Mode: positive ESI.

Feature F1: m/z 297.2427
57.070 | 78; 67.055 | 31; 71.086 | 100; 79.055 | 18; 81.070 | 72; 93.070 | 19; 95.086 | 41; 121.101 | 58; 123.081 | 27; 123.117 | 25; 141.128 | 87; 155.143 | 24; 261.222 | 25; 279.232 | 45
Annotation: Ion formula C18H33O3+; adduct and structure open. Confidence 1.00. RT 372 s.

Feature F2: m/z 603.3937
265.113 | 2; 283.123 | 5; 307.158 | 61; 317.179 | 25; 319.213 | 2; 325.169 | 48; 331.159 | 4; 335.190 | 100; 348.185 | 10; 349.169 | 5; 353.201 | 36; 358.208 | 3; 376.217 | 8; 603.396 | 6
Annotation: No annotation. RT 374 s.

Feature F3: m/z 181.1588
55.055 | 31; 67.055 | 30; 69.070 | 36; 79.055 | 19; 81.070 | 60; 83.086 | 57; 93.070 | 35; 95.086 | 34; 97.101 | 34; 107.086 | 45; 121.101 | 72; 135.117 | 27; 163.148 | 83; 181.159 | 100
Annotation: Ion formula C12H21O+; adduct and structure open. Confidence 1.00. RT 381 s.

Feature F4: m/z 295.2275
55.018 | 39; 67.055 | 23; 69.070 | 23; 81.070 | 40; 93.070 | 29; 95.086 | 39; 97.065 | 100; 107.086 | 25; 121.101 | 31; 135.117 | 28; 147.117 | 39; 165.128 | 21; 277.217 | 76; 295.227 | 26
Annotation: Likely formula C18H30O3 ([M+H]+, ion C18H31O3+). Confidence 0.74. RT 381 s.

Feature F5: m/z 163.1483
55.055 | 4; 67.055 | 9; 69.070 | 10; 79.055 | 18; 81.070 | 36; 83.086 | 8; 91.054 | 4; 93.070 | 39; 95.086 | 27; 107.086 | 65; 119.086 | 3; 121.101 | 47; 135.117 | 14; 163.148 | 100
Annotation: Ion formula C12H19+; adduct and structure open. Confidence 0.99. RT 381 s.

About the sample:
Source given for the study: Bacteria
MS platform: Q Exactive
Preparation in this study: Methanol extraction of cultures; C18 reversed-phase UHPLC, Thermo Q Exactive, positive polarity data-dependent LC-MS/MS.
Strain: JB182
Title: Cheese culture extracts 20190516
Accession: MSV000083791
